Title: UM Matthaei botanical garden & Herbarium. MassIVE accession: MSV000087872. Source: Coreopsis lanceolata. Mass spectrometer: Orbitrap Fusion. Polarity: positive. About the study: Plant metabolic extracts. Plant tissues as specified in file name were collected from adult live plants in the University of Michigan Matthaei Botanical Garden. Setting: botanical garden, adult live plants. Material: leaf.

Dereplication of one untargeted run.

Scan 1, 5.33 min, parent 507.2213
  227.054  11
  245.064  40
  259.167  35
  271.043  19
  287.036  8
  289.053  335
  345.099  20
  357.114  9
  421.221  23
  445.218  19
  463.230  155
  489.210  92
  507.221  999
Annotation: C24H36NaO10+; most likely C24H36O10 as [M+Na]+. No structure assigned. Confidence 0.97.
Fragment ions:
245.064 = C8H14NaO7+
259.167 = C15H24NaO2+
271.043 = C9H12NaO8+
289.053 = C9H14NaO9+
421.221 = C21H34NaO7+
463.230 = C23H36NaO8+
489.210 = C24H34NaO9+
507.221 = C24H36NaO10+ precursor

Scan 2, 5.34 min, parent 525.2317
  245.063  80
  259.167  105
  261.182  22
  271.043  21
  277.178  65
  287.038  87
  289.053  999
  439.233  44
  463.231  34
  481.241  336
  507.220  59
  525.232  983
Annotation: C24H38NaO11+; most likely C24H38O11 as [M+Na]+. No structure assigned. Confidence 0.95.
Fragment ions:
245.063 = C8H14NaO7+
259.167 = C15H24NaO2+
277.178 = C15H26NaO3+
287.038 = C9H12NaO9+
289.053 = C9H14NaO9+
481.241 = C23H38NaO9+
507.220 = C24H36NaO10+
525.232 = C24H38NaO11+ precursor

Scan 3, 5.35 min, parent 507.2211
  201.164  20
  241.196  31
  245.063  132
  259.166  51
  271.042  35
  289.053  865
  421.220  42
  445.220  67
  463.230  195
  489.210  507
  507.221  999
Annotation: C24H36NaO10+; most likely C24H36O10 as [M+Na]+. No structure assigned. Confidence 0.96.
Fragment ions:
245.063 = C8H14NaO7+
259.166 = C15H24NaO2+
289.053 = C9H14NaO9+
421.220 = C21H34NaO7+
445.220 = C23H34NaO7+
463.230 = C23H36NaO8+
489.210 = C24H34NaO9+
507.221 = C24H36NaO10+ precursor

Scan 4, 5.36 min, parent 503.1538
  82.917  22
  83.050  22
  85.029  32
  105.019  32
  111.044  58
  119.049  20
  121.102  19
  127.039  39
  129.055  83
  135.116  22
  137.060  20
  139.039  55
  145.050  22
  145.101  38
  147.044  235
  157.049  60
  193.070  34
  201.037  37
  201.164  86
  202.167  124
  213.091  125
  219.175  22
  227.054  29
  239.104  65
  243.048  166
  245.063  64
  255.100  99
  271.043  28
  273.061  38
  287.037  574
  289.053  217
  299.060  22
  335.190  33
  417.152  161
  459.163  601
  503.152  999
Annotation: C23H28NaO11+; most likely C23H28O11 as [M+Na]+. No structure assigned. Confidence 0.95.
Fragment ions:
85.029 = C4H5O2+
105.019 = C3H5O4+
111.044 = C6H7O2+
127.039 = C6H7O3+
129.055 = C6H9O3+
139.039 = C7H7O3+
145.101 = C11H13+
147.044 = C9H7O2+
157.049 = C7H9O4+
193.070 = C7H13O6+
201.037 = C6H10NaO6+
201.164 = C15H21+
213.091 = C14H13O2+
227.054 = C8H12NaO6+
239.104 = C14H16NaO2+
243.048 = C8H12NaO7+
245.063 = C8H14NaO7+
255.100 = C14H16NaO3+
271.043 = C9H12NaO8+
273.061 = C11H13O8+
287.037 = C9H12NaO9+
289.053 = C9H14NaO9+
417.152 = C20H26NaO8+
459.163 = C22H28NaO9+
503.152 = C23H28NaO11+ precursor

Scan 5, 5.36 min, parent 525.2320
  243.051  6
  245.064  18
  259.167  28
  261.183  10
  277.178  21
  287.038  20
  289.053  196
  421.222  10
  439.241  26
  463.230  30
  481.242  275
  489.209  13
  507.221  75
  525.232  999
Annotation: C24H38NaO11+; most likely C24H38O11 as [M+Na]+. No structure assigned. Confidence 0.92.
Fragment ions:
245.064 = C8H14NaO7+
259.167 = C15H24NaO2+
277.178 = C15H26NaO3+
287.038 = C9H12NaO9+
289.053 = C9H14NaO9+
463.230 = C23H36NaO8+
481.242 = C23H38NaO9+
507.221 = C24H36NaO10+
525.232 = C24H38NaO11+ precursor

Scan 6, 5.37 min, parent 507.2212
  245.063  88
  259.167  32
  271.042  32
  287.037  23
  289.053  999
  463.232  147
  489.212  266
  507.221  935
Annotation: C24H36NaO10+; most likely C24H36O10 as [M+Na]+. No structure assigned. Confidence 0.98.
Fragment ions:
245.063 = C8H14NaO7+
289.053 = C9H14NaO9+
463.232 = C23H36NaO8+
489.212 = C24H34NaO9+
507.221 = C24H36NaO10+ precursor

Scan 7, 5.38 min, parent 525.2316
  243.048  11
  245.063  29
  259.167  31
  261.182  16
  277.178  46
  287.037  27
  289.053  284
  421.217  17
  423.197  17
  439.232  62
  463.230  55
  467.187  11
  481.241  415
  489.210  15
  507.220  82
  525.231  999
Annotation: C24H38NaO11+; most likely C24H38O11 as [M+Na]+. No structure assigned. Confidence 0.98.
Fragment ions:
245.063 = C8H14NaO7+
259.167 = C15H24NaO2+
277.178 = C15H26NaO3+
287.037 = C9H12NaO9+
289.053 = C9H14NaO9+
439.232 = C21H36NaO8+
463.230 = C23H36NaO8+
481.241 = C23H38NaO9+
507.220 = C24H36NaO10+
525.231 = C24H38NaO11+ precursor

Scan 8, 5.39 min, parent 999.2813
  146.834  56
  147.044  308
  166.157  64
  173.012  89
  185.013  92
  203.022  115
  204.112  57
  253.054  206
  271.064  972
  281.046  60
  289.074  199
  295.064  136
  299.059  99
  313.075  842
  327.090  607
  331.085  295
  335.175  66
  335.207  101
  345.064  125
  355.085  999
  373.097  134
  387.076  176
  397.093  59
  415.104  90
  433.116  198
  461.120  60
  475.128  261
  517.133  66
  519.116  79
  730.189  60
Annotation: No confident match or formula.

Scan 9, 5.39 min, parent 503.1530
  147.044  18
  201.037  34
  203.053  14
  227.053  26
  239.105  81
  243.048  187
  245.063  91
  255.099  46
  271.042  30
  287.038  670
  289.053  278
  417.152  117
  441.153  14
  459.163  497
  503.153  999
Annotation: C23H28NaO11+; most likely C23H28O11 as [M+Na]+. No structure assigned. Confidence 0.99.
Fragment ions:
201.037 = C6H10NaO6+
239.105 = C14H16NaO2+
243.048 = C8H12NaO7+
245.063 = C8H14NaO7+
255.099 = C14H16NaO3+
271.042 = C9H12NaO8+
287.038 = C9H12NaO9+
289.053 = C9H14NaO9+
417.152 = C20H26NaO8+
459.163 = C22H28NaO9+
503.153 = C23H28NaO11+ precursor

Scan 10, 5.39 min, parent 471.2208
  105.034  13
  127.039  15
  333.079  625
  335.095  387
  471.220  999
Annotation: C21H36NaO10+; most likely C21H36O10 as [M+Na]+. No structure assigned. Confidence 0.99.
Possible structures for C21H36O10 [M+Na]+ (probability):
CC(C)=CCCC(C)=CCOC1OC(COC2OC(CO)C(O)C2O)C(O)C(O)C1O, p=0.09
Linalyl beta-vicianoside, C=CC(C)(CCC=C(C)C)OC1OC(COC2OCC(O)C(O)C2O)C(O)C(O)C1O, p=0.06
C=CC(C)(CCC=C(C)C)OC1OC(COC2OC(CO)C(O)C2O)C(O)C(O)C1O, p=0.05
C=CC(C)(CCC=C(C)C)OC1OC(COC2OCC(O)(CO)C2O)C(O)C(O)C1O, p=0.04
other, p=0.76
Fragment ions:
333.079 = C11H18NaO10+
335.095 = C11H20NaO10+
471.220 = C21H36NaO10+ precursor

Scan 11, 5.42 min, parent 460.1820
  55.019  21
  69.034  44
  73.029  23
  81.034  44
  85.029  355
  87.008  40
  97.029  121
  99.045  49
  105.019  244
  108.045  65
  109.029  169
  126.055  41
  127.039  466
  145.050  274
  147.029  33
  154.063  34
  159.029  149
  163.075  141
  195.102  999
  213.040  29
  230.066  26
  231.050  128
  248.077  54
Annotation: C20H30NO11+; most likely C20H26O11 as [M+NH4]+. No structure assigned. Confidence 0.99.
Possible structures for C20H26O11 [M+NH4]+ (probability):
C=CCc1cc(OC)c(OC2OC(COC(=O)CC(=O)O)C(O)C(O)C2O)c(OC)c1 (in silico), p=0.11
other, p=0.89
Fragment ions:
69.034 = C4H5O+
81.034 = C5H5O+
85.029 = C4H5O2+
87.008 = C3H3O3+
97.029 = C5H5O2+
99.045 = C5H7O2+
105.019 = C3H5O4+
109.029 = C6H5O2+
127.039 = C6H7O3+
145.050 = C6H9O4+
159.029 = C6H7O5+
163.075 = C10H11O2+
195.102 = C11H15O3+
231.050 = C9H11O7+
248.077 = C9H14NO7+

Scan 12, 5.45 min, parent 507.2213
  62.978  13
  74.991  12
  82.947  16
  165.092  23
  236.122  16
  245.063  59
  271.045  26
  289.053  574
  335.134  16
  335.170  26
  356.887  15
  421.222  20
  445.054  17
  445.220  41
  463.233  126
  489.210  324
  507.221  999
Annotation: C24H36NaO10+; most likely C24H36O10 as [M+Na]+. No structure assigned. Confidence 0.95.
Fragment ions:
165.092 = C10H13O2+
245.063 = C8H14NaO7+
271.045 = C11H11O8+
289.053 = C9H14NaO9+
445.220 = C23H34NaO7+
463.233 = C23H36NaO8+
489.210 = C24H34NaO9+
507.221 = C24H36NaO10+ precursor

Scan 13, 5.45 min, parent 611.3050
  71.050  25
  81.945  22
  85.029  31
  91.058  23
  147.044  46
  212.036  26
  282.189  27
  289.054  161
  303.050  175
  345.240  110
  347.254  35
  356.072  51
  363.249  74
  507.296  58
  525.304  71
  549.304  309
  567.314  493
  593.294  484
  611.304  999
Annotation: C29H48NaO12+; most likely C29H48O12 as [M+Na]+. No structure assigned. Confidence 0.94.
Fragment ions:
71.050 = C4H7O+
85.029 = C4H5O2+
147.044 = C9H7O2+
289.054 = C9H14NaO9+
303.050 = C15H11O7+
345.240 = C20H34NaO3+
356.072 = C13H17NaO10+•
363.249 = C20H36NaO4+
525.304 = C26H46NaO9+
549.304 = C28H46NaO9+
567.314 = C28H48NaO10+
593.294 = C29H46NaO11+
611.304 = C29H48NaO12+ precursor

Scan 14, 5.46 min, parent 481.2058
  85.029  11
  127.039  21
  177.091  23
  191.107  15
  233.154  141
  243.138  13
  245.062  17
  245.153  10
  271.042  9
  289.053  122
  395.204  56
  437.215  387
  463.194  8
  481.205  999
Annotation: C22H34NaO10+; most likely C22H34O10 as [M+Na]+. No structure assigned. Confidence 0.95.
Possible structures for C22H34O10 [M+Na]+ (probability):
CC1=CC(=O)CC(C)(C)C1CCC(C)OC1OC(COC(=O)CC(=O)O)C(O)C(O)C1O, p=0.29
other, p=0.71
Fragment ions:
127.039 = C6H7O3+
177.091 = C11H13O2+
233.154 = C15H21O2+
245.062 = C8H14NaO7+
289.053 = C9H14NaO9+
395.204 = C19H32NaO7+
437.215 = C21H34NaO8+
481.205 = C22H34NaO10+ precursor

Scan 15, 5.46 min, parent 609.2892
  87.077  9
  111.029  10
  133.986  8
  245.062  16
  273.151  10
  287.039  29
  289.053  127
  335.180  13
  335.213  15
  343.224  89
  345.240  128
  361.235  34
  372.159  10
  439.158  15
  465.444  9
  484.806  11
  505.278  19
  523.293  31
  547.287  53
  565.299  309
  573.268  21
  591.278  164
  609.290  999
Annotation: C29H46NaO12+; most likely C29H46O12 as [M+Na]+. No structure assigned. Likely class: Prenol lipids. Confidence 0.97.
Fragment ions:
245.062 = C8H14NaO7+
289.053 = C9H14NaO9+
343.224 = C20H32NaO3+
345.240 = C20H34NaO3+
361.235 = C20H34NaO4+
523.293 = C28H43O9+
547.287 = C28H44NaO9+
565.299 = C28H46NaO10+
591.278 = C29H44NaO11+
609.290 = C29H46NaO12+ precursor

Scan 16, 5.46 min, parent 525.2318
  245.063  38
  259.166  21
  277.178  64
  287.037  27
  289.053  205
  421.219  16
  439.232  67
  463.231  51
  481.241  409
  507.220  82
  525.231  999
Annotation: C24H38NaO11+; most likely C24H38O11 as [M+Na]+. No structure assigned. Confidence 0.97.
Fragment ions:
245.063 = C8H14NaO7+
259.166 = C15H24NaO2+
277.178 = C15H26NaO3+
287.037 = C9H12NaO9+
289.053 = C9H14NaO9+
439.232 = C21H36NaO8+
463.231 = C23H36NaO8+
481.241 = C23H38NaO9+
507.220 = C24H36NaO10+
525.231 = C24H38NaO11+ precursor

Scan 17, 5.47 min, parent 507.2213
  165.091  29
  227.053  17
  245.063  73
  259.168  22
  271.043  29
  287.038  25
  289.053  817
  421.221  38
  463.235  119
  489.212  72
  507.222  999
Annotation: C24H36NaO10+; most likely C24H36O10 as [M+Na]+. No structure assigned. Likely class: Prenol lipids. Confidence 0.98.
Fragment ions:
245.063 = C8H14NaO7+
289.053 = C9H14NaO9+
421.221 = C21H34NaO7+
489.212 = C24H34NaO9+
507.222 = C24H36NaO10+ precursor

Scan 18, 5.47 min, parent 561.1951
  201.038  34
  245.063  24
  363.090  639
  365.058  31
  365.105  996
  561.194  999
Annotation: C26H34NaO12+; most likely C26H34O12 as [M+Na]+. No structure assigned. Confidence 0.98.
Fragment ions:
363.090 = C12H20NaO11+
365.105 = C12H22NaO11+
561.194 = C26H34NaO12+ precursor
